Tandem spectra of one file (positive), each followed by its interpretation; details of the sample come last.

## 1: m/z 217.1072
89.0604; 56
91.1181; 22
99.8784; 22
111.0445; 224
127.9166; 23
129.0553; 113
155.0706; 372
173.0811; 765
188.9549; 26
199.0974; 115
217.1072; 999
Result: The ion is C10H17O5+. Observed at 736 s.
Assigned peaks: 89.0604: C4H9O2+; 111.0445: C6H7O2+; 129.0553: C6H9O3+; 155.0706: C8H11O3+; 173.0811: C8H13O4+; 199.0974: C10H15O4+; 217.1072: C10H17O5+ (precursor)

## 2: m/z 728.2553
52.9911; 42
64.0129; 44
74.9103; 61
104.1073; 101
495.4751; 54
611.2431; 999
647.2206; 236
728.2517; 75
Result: Not annotated. Observed at 684 s.

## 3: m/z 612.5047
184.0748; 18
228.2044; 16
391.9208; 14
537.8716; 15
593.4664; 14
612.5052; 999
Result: Unknown. Observed at 748 s.

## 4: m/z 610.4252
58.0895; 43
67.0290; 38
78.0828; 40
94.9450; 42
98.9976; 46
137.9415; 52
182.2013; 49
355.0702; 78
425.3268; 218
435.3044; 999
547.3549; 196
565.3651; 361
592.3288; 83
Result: No annotation. Observed at 739 s.

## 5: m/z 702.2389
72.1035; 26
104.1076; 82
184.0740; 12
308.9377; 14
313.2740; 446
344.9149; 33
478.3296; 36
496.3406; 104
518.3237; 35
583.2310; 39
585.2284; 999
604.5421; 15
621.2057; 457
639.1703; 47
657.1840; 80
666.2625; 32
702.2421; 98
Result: Not annotated. Observed at 646 s.

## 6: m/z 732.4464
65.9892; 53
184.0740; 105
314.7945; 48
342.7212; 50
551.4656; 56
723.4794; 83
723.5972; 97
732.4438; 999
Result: Unknown. Observed at 642 s.

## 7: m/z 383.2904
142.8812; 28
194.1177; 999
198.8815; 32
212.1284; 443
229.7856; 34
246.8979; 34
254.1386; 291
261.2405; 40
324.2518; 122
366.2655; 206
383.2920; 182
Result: The ion is C21H39N2O4+. Observed at 632 s.
Assigned peaks: 194.1177: C11H16NO2+; 212.1284: C11H18NO3+; 254.1386: C13H20NO4+; 324.2518: C19H34NO3+; 366.2655: C21H36NO4+; 383.2920: C21H39N2O4+ (precursor)

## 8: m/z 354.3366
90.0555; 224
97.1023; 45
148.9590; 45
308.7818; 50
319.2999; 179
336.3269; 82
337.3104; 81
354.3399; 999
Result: The ion is C22H44NO2+. Observed at 747 s.
Assigned peaks: 90.0555: C3H8NO2+; 97.1023: C7H13+; 319.2999: C22H39O+; 336.3269: C22H42NO+; 337.3104: C22H41O2+; 354.3399: C22H44NO2+ (precursor)

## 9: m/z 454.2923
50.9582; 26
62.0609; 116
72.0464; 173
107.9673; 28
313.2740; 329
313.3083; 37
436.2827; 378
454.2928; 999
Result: Lipid: LPE 16:0 (C21H44NO7P, [M+H]+). Observed at 677 s.
Assigned peaks: 62.0609: C2H8NO+; 313.2740: C19H37O3+; 313.3083: C20H41O2+; 436.2827: C21H43NO6P+; 454.2928: C21H45NO7P+ (precursor)

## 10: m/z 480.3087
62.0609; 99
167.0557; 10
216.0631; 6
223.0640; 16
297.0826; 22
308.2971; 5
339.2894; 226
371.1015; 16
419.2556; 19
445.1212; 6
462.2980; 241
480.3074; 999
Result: Fragments are those of a lysophosphatidylethanolamine. Mass fits LPE 18:1, C23H46NO7P, as [M+H]+. Observed at 691 s.
Assigned peaks: 62.0609: C2H8NO+; 339.2894: C21H39O3+; 419.2556: C21H40O6P+; 462.2980: C23H45NO6P+; 480.3074: C23H47NO7P+ (precursor)

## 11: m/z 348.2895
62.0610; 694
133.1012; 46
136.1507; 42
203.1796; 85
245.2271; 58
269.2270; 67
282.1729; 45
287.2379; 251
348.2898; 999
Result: Lipid NAE 20:4 (C22H37NO2, [M+H]+), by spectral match. Compound class: N-acylethanolamine. Observed at 687 s.
Assigned peaks: 62.0610: C2H8NO+; 203.1796: C15H23+; 245.2271: C18H29+; 269.2270: C20H29+; 287.2379: C20H31O+; 348.2898: C22H38NO2+ (precursor)

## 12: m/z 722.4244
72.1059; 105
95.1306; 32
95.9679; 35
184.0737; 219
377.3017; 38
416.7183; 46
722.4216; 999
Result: Unassigned. Observed at 742 s.

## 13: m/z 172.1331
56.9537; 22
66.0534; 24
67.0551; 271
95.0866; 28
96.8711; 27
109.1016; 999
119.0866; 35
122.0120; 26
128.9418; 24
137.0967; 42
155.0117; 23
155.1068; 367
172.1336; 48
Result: The ion is C9H18NO2+. Class: Lactones. Observed at 682 s.
Assigned peaks: 67.0551: C5H7+; 109.1016: C8H13+; 137.0967: C9H13O+; 155.1068: C9H15O2+; 172.1336: C9H18NO2+ (precursor)

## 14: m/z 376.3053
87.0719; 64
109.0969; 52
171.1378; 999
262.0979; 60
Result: The ion is C20H42NO5+. Observed at 721 s.
Assigned peaks: 171.1378: C10H19O2+

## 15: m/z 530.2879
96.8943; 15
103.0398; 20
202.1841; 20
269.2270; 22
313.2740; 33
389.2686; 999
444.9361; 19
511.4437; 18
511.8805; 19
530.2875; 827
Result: The ion is C26H45NO8P+. Class: Glycerophospholipids. Observed at 620 s.
Assigned peaks: 389.2686: C24H37O4+; 530.2875: C26H45NO8P+ (precursor)

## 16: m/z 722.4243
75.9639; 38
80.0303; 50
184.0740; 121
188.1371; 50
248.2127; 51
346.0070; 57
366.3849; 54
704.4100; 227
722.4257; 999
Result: No confident match or formula. Observed at 633 s.

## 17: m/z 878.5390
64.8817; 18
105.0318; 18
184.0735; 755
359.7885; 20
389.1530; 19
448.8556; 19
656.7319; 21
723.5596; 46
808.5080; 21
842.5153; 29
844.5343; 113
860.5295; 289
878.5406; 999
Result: Unassigned. Observed at 632 s.

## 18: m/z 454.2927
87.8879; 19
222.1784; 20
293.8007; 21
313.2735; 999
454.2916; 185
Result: The ion is C21H45NO7P+. Class: Glycerophospholipids. Observed at 649 s.
Assigned peaks: 313.2735: C19H37O3+; 454.2916: C21H45NO7P+ (precursor)

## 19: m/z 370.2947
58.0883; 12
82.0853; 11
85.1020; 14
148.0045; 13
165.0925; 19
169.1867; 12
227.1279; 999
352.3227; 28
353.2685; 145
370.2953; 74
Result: Ion formula probably C21H40NO4+. Observed at 641 s.
Assigned peaks: 227.1279: C12H19O4+; 353.2685: C21H37O4+; 370.2953: C21H40NO4+ (precursor)

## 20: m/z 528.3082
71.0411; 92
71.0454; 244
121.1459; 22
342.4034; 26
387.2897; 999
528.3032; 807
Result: Fragments are those of a lysophosphatidylethanolamine. Mass fits LPE 22:5, C27H46NO7P, as [M+H]+. Observed at 646 s.
Assigned peaks: 387.2897: C25H39O3+; 528.3032: C27H47NO7P+ (precursor)

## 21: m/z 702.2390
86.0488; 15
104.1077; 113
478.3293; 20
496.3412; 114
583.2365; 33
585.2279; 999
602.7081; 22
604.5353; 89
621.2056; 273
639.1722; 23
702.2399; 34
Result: Unassigned. Observed at 673 s.

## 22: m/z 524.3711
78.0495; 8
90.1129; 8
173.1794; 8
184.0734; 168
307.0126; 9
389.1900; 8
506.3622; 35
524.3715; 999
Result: The ion is C26H55NO7P+. Class: Glycerophospholipids. Observed at 728 s.
Assigned peaks: 184.0734: C5H15NO4P+; 506.3622: C26H53NO6P+; 524.3715: C26H55NO7P+ (precursor)

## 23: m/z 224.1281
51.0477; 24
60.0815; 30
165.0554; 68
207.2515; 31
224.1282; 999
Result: The ion is C12H18NO3+. Observed at 726 s.
Assigned peaks: 60.0815: C3H10N+; 165.0554: C9H9O3+; 224.1282: C12H18NO3+ (precursor)

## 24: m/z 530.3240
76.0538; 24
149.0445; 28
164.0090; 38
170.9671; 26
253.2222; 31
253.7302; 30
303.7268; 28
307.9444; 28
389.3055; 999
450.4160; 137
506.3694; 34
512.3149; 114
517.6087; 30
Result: LPE 22:4, C27H48NO7P, [M+H]+; lysophosphatidylethanolamine by its class-specific fragments. The chain is known only by its carbons and double bonds. Observed at 693 s.
Assigned peaks: 389.3055: C25H41O3+; 512.3149: C27H47NO6P+

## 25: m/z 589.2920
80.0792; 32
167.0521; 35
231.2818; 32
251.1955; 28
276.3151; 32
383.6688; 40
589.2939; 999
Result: Unassigned. Observed at 674 s.

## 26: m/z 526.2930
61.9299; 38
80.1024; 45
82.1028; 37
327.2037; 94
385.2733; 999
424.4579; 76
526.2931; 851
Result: LPE 22:6, C27H44NO7P, [M+H]+; lysophosphatidylethanolamine by its class-specific fragments. Observed at 633 s.
Assigned peaks: 385.2733: C25H37O3+; 526.2931: C27H45NO7P+ (precursor)

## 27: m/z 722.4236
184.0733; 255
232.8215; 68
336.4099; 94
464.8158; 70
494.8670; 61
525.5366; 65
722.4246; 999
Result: Unassigned. Observed at 731 s.

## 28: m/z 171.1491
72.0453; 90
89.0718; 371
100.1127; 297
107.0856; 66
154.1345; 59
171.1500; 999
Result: Likely formula C9H18N2O ([M+H]+, ion C9H19N2O+). Observed at 647 s.
Ranked candidates for C9H18N2O [M+H]+: 1-(3-cyclopropylpropyl)-3-ethylurea, CCNC(=O)NCCCC1CC1, p=0.07; 3-Cyclohexyl-1,1-dimethylurea, CN(C)C(=O)NC1CCCCC1, p=0.03; 2-amino-N-cyclohexylpropanamide, CC(N)C(=O)NC1CCCCC1, p=0.03; not listed, p=0.87
Assigned peaks: 72.0453: C3H6NO+; 89.0718: C3H9N2O+; 100.1127: C6H14N+; 107.0856: C8H11+; 171.1500: C9H19N2O+ (precursor)

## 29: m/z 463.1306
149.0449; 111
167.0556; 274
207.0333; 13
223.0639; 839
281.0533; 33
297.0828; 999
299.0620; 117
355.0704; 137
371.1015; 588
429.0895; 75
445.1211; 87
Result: The ion is C23H22F3N2O3S+. Observed at 685 s.
Assigned peaks: 429.0895: C22H16F3N2O2S+; 445.1211: C23H20F3N2O2S+

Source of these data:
Species: Mus musculus
MS platform: Q Exactive
Study design: LC-MS/MS data from mouse whole brain lipid extracts and lipid standard mixes were acquired to support FDR-controlled metabolite annotation for imaging mass spectrometry. The runs differ mainly in collision energy and sample type (brain extract vs standard mix).
Sample: material: whole brain; extract: chloroform lipid extract, 3x diluted; genotype: wild type
Data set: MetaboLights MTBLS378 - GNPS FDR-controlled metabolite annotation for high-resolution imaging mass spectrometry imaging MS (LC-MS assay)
Keywords: GNPS Metabolomics MetaboLights
MassIVE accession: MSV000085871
